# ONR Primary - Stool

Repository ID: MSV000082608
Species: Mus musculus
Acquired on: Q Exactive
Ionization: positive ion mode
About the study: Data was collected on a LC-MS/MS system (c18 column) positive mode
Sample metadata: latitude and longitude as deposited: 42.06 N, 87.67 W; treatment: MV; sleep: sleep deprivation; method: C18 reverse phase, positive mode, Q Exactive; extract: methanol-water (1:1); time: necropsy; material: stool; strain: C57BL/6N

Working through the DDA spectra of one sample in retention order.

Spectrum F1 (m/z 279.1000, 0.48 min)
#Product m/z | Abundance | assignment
56.050 | 24.0 | C3H6N+
70.065 | 86.1 | 
82.037 | 4.6 | 
84.045 | 48.1 | C4H6NO+
84.081 | 66.2 | 
85.028 | 4.8 | C4H5O2+
86.097 | 8.0 | 
91.914 | 7.1 | 
100.076 | 5.0 | 
101.059 | 5.4 | 
102.055 | 5.8 | C4H8NO2+
104.053 | 100.0 | C4H10NS+
120.081 | 6.1 | 
130.050 | 11.6 | C5H8NO3+
130.086 | 7.0 | 
133.032 | 63.6 | C5H9O2S+
150.058 | 99.8 | C5H12NO2S+
168.065 | 9.6 | C8H10NO3+
176.070 | 9.8 | 
200.129 | 5.9 | 
216.069 | 6.4 | C9H14NO3S+
218.138 | 6.2 | 
232.106 | 6.4 | 
233.128 | 5.4 | 
234.112 | 7.0 | 
235.107 | 9.3 | 
262.072 | 6.0 | 
279.098 | 30.3 | C10H19N2O5S+ precursor
Assignment: Level 3: C10H18N2O5S | [M+H]+ | gamma-Glutamylmethionine or isomer | CSCCC(N=C(O)CCC(N)C(=O)O)C(=O)O

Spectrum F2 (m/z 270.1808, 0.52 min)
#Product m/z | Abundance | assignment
55.055 | 2.4 | 
69.045 | 4.9 | C3H5N2+
70.065 | 11.8 | C4H8N+
84.081 | 11.1 | C5H10N+
95.060 | 8.4 | C5H7N2+
101.060 | 2.9 | C5H9O2+
110.071 | 69.1 | C5H8N3+
112.087 | 4.9 | C5H10N3+
124.076 | 4.3 | C7H10NO+
130.086 | 3.6 | C6H12NO2+
139.922 | 2.1 | 
140.070 | 3.1 | C7H10NO2+
151.063 | 11.0 | C8H9NO2+•
152.070 | 3.3 | C8H10NO2+
156.076 | 24.2 | C6H10N3O2+
169.097 | 9.5 | C8H13N2O2+
224.176 | 38.9 | C12H22N3O+
270.180 | 100.0 | C13H24N3O3+ precursor
Assignment: Likely formula C13H23N3O3 ([M+H]+, ion C13H24N3O3+). Class: Carboxylic acids and derivatives. (p = 0.77)

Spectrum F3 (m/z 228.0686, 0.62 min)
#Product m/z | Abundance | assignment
61.011 | 6.6 | C2H5S+
70.065 | 16.8 | C4H8N+
86.096 | 4.3 | 
87.026 | 13.4 | C4H7S+
116.071 | 12.6 | C5H10NO2+
133.032 | 100.0 | C5H9O2S+
212.092 | 3.8 | 
228.069 | 9.4 | C10H14NO3S+ precursor
Assignment: Best ion formula, uncertain: C10H14NO3S+. (p = 0.70).
Ranked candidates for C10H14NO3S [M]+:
CSCCC(C(=O)O)[n+]1cccc(O)c1 (in silico) 0.17
not listed 0.83

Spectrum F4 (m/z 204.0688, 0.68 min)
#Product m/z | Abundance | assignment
55.055 | 5.2 | C4H7+
56.982 | 4.8 | 
58.995 | 4.1 | C2H3S+
73.065 | 6.3 | C4H9O+
82.065 | 42.1 | C5H8N+
84.044 | 8.1 | C4H6NO+
84.081 | 8.7 | C5H10N+
86.006 | 21.3 | C3H4NS+
86.990 | 7.1 | C3H3OS+
103.036 | 5.3 | 
112.074 | 5.3 | 
115.957 | 6.1 | 
126.055 | 11.3 | C6H8NO2+
129.138 | 6.7 | 
132.011 | 20.0 | C4H6NO2S+
138.055 | 19.6 | C7H8NO2+
140.053 | 39.7 | C7H10NS+
144.065 | 6.9 | C6H10NO3+
176.071 | 7.1 | 
186.058 | 100.0 | C8H12NO2S+
188.071 | 6.4 | 
204.068 | 46.3 | C8H14NO3S+ precursor
Assignment: Ion formula C8H14NO3S+; adduct and structure open. Class: Carboxylic acids and derivatives. (p = 0.93)

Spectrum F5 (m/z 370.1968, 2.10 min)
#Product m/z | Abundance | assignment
50.012 | 3.9 | 
54.061 | 4.0 | 
70.065 | 5.9 | C4H8N+
86.884 | 5.5 | 
95.060 | 9.1 | C5H7N2+
110.071 | 25.0 | C5H8N3+
324.191 | 52.9 | C16H26N3O4+
370.196 | 100.0 | C17H28N3O6+ precursor
Assignment: Likely formula C17H27N3O6 ([M+H]+, ion C17H28N3O6+). Class: Carboxylic acids and derivatives. (p = 0.87).
Ranked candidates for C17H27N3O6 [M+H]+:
O=C(O)CCCCCCCCC(O)C(=O)NC(Cc1cnc[nH]1)C(=O)O (in silico) 0.09
O=C(O)CCCCCCCC(O)CC(=O)NC(Cc1cnc[nH]1)C(=O)O (in silico) 0.05
not listed 0.86

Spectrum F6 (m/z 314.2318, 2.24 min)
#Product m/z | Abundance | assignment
67.101 | 3.8 | 
70.065 | 5.1 | C4H8N+
73.029 | 4.7 | C3H5O2+
132.051 | 5.0 | 
149.097 | 6.3 | C10H13O+
151.112 | 5.0 | C10H15O+
167.107 | 5.3 | C10H15O2+
237.149 | 11.1 | C14H21O3+
255.159 | 78.3 | C14H23O4+
314.231 | 100.0 | C17H32NO4+ precursor
Assignment: Ion formula C17H32NO4+; adduct and structure open. (p = 1.00)

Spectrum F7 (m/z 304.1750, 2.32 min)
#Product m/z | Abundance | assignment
72.045 | 20.9 | C3H6NO+
118.050 | 100.0 | C4H8NO3+
188.071 | 5.2 | C11H10NO2+
258.169 | 5.6 | C13H24NO4+
304.175 | 6.8 | C14H26NO6+ precursor
Assignment: Best ion formula, uncertain: C14H26NO6+. (p = 0.62).
Ranked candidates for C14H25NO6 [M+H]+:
CC(C)(C)OC(=O)CN(CC(=O)O)CC(=O)OC(C)(C)C 0.23
not listed 0.77

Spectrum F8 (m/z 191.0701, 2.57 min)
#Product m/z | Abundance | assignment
91.908 | 1.9 | 
105.070 | 3.7 | C8H9+
117.070 | 2.4 | 
131.085 | 3.1 | 
132.057 | 7.2 | C9H8O+•
133.065 | 4.1 | C9H9O+
145.101 | 8.9 | 
146.060 | 9.5 | 
148.051 | 23.5 | C9H8O2+•
160.051 | 7.0 | C10H8O2+•
163.075 | 63.0 | C10H11O2+
172.039 | 2.6 | 
173.096 | 2.5 | 
176.047 | 7.3 | C10H8O3+•
191.070 | 100.0 | C11H11O3+ precursor
Assignment: Ion formula C11H11O3+; adduct and structure open. Class: Cinnamic acids and derivatives. (p = 1.00)

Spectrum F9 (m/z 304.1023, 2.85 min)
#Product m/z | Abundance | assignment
61.029 | 4.4 | C2H5O2+
82.065 | 4.9 | C5H8N+
83.049 | 3.4 | 
84.044 | 4.9 | C4H6NO+
88.039 | 21.8 | C3H6NO2+
95.049 | 3.6 | 
110.060 | 35.3 | C6H8NO+
111.044 | 34.4 | C6H7O2+
128.070 | 100.0 | C6H10NO2+
134.045 | 38.0 | C4H8NO4+
172.061 | 5.0 | C7H10NO4+
180.066 | 4.5 | C9H10NO3+
180.102 | 6.2 | C10H14NO2+
182.082 | 3.8 | 
198.076 | 29.2 | C9H12NO4+
200.091 | 18.1 | C9H14NO4+
218.066 | 4.0 | C8H12NO6+
244.081 | 48.4 | C10H14NO6+
262.092 | 60.8 | C10H16NO7+
286.091 | 25.6 | C12H16NO7+
304.103 | 4.0 | C12H18NO8+ precursor
Assignment: Ion formula C12H18NO8+; adduct and structure open. (p = 0.99)

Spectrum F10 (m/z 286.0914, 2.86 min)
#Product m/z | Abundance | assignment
61.029 | 13.0 | C2H5O2+
82.066 | 9.3 | C5H8N+
83.049 | 8.5 | C5H7O+
84.081 | 3.1 | 
100.076 | 9.6 | C5H10NO+
110.060 | 45.7 | C6H8NO+
111.044 | 47.0 | C6H7O2+
115.039 | 9.7 | C5H7O3+
128.070 | 100.0 | C6H10NO2+
154.086 | 3.1 | 
198.076 | 11.5 | C9H12NO4+
200.091 | 21.2 | C9H14NO4+
244.080 | 20.1 | C10H14NO6+
Assignment: Ion formula C12H16NO7+; adduct and structure open. Class: Carboxylic acids and derivatives. (p = 0.99)

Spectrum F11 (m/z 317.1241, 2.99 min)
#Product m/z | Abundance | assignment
196.087 | 3.6 | 
198.103 | 3.2 | 
212.082 | 3.6 | 
214.097 | 19.4 | C12H12N3O+
228.113 | 21.3 | C13H14N3O+
229.084 | 3.6 | 
268.096 | 3.6 | 
271.107 | 9.5 | 
274.118 | 9.6 | C14H16N3O3+
285.098 | 13.4 | C14H13N4O3+
299.113 | 100.0 | C15H15N4O3+
300.115 | 10.1 | 
317.124 | 3.8 | C15H17N4O4+ precursor
Assignment: Likely formula C15H16N4O4 ([M+H]+, ion C15H17N4O4+). Class: Pteridines and derivatives. (p = 0.95)

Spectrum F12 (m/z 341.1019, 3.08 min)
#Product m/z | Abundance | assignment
82.066 | 4.7 | 
84.081 | 6.1 | 
182.049 | 8.7 | 
208.029 | 9.7 | 
237.091 | 34.6 | C16H13O2+
247.075 | 8.7 | C17H11O2+
249.054 | 5.0 | C16H9O3+
253.190 | 7.4 | 
263.071 | 7.2 | C17H11O3+
265.086 | 100.0 | C17H13O3+
291.064 | 12.0 | C18H11O4+
297.111 | 28.9 | C18H17O4+
323.092 | 34.5 | C19H15O5+
Assignment: Likely formula C19H16O6 ([M+H]+, ion C19H17O6+). (p = 0.94)

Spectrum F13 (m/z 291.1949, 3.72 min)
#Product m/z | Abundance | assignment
55.055 | 4.6 | 
57.034 | 4.0 | 
67.055 | 6.5 | 
79.054 | 4.6 | C6H7+
81.070 | 14.0 | C6H9+
91.054 | 7.0 | C7H7+
93.070 | 14.4 | C7H9+
95.049 | 6.2 | C6H7O+
95.086 | 7.0 | C7H11+
97.065 | 4.1 | C6H9O+
105.070 | 12.0 | C8H9+
107.049 | 6.1 | C7H7O+
107.086 | 6.9 | C8H11+
109.065 | 11.6 | C7H9O+
109.102 | 5.2 | C8H13+
119.086 | 12.0 | C9H11+
121.065 | 6.2 | C8H9O+
123.080 | 10.2 | C8H11O+
131.086 | 5.6 | C10H11+
133.101 | 4.3 | C10H13+
135.081 | 15.3 | C9H11O+
135.117 | 4.4 | C10H15+
137.096 | 3.8 | C9H13O+
145.101 | 13.7 | C11H13+
147.080 | 11.9 | C10H11O+
149.096 | 28.7 | C10H13O+
159.117 | 5.7 | C12H15+
161.096 | 7.0 | C11H13O+
163.112 | 4.5 | C11H15O+
171.117 | 5.1 | C13H15+
175.111 | 5.1 | C12H15O+
201.125 | 3.9 | 
217.160 | 7.0 | 
245.190 | 6.2 | C17H25O+
273.184 | 33.3 | C18H25O2+
291.194 | 100.0 | C18H27O3+ precursor
Assignment: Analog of 8-[3-oxo-2-[(E)-pent-2-enyl]cyclopenten-1-yl]octanoic acid (CCC=CCC1=C(CCCCCCCC(=O)O)CCC1=O); mass difference -2.0157, -H2. Formula C18H26O3, [M+H]+. Suggests two fewer hydrogens (one more ring or double bond). The formula is firmer than the structure.

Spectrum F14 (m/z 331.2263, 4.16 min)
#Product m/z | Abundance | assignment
81.070 | 10.0 | C6H9+
83.086 | 7.3 | C6H11+
93.070 | 9.9 | C7H9+
95.085 | 14.3 | C7H11+
107.086 | 11.0 | C8H11+
109.101 | 8.6 | C8H13+
114.905 | 7.2 | 
119.085 | 11.1 | C9H11+
121.101 | 12.1 | C9H13+
133.100 | 7.6 | C10H13+
135.117 | 11.6 | C10H15+
145.101 | 9.4 | C11H13+
147.117 | 15.0 | C11H15+
149.133 | 10.2 | C11H17+
151.074 | 10.0 | C9H11O2+
159.119 | 6.7 | 
161.132 | 33.6 | C12H17+
175.148 | 13.8 | C13H19+
177.091 | 8.6 | C11H13O2+
185.132 | 9.9 | C14H17+
231.139 | 10.3 | C15H19O2+
255.208 | 7.4 | 
313.216 | 55.9 | C21H29O2+
331.227 | 100.0 | C21H31O3+ precursor
Assignment: Ion formula C21H31O3+; adduct and structure open. (p = 0.99)

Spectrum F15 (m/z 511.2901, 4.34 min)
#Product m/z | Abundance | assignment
72.081 | 32.0 | C4H10N+
91.911 | 7.8 | 
116.070 | 5.1 | C5H10NO2+
120.080 | 100.0 | C8H10N+
189.060 | 5.4 | 
217.154 | 21.4 | C10H21N2O3+
267.150 | 43.7 | C17H19N2O+
294.280 | 5.4 | 
295.144 | 24.8 | C18H19N2O2+
300.833 | 6.1 | 
353.659 | 5.3 | 
364.224 | 6.3 | 
Assignment: Likely formula C28H38N4O5 ([M+H]+, ion C28H39N4O5+). Class: Polypeptides. (p = 0.98).
Ranked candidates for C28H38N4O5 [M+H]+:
CC(C)C(NC(=O)C(NC(=O)C(Cc1ccccc1)NC(=O)C(N)Cc1ccccc1)C(C)C)C(=O)O (in silico) 0.20
Bilaid A, CC(C)C(NC(=O)C(N)Cc1ccccc1)C(=O)NC(C(=O)NC(Cc1ccccc1)C(=O)O)C(C)C 0.04
not listed 0.76

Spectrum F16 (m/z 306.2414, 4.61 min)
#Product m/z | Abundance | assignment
55.055 | 4.8 | C4H7+
107.086 | 3.8 | C8H11+
135.117 | 2.8 | C10H15+
206.190 | 16.7 | C14H24N+
306.242 | 100.0 | C19H32NO2+ precursor
Assignment: Ion formula C19H32NO2+; adduct and structure open. (p = 0.97)

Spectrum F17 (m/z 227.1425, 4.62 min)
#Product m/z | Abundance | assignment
55.018 | 2.8 | C3H3O+
55.055 | 3.2 | C4H7+
63.980 | 2.8 | 
97.102 | 3.7 | C7H13+
129.895 | 3.0 | 
138.114 | 3.2 | 
143.086 | 14.1 | C11H11+
155.085 | 10.8 | C12H11+
157.101 | 27.6 | C12H13+
158.105 | 3.7 | 
167.086 | 5.1 | C13H11+
169.102 | 5.0 | C13H13+
171.117 | 8.1 | C13H15+
181.101 | 7.3 | C14H13+
183.117 | 25.9 | C14H15+
185.097 | 8.5 | 
185.133 | 14.8 | C14H17+
194.109 | 8.2 | C15H14+•
199.147 | 26.1 | C15H19+
209.132 | 63.2 | C16H17+
227.143 | 100.0 | C16H19O+ precursor
Assignment: Ion formula C16H19O+; adduct and structure open. (p = 1.00)

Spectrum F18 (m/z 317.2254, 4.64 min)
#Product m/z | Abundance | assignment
50.070 | 1.2 | 
81.070 | 1.6 | C6H9+
93.070 | 3.0 | C7H9+
105.070 | 1.5 | C8H9+
119.085 | 1.7 | C9H11+
121.101 | 1.5 | C9H13+
155.020 | 1.5 | 
174.158 | 1.5 | 
209.132 | 32.0 | C16H17+
221.134 | 1.6 | 
235.148 | 3.3 | C18H19+
247.147 | 2.0 | C19H19+
257.921 | 1.8 | 
261.164 | 3.6 | C20H21+
263.178 | 2.8 | C20H23+
275.179 | 2.3 | C21H23+
317.226 | 100.0 | C24H29+ precursor
Assignment: Best ion formula, uncertain: C24H29+. (p = 0.83)
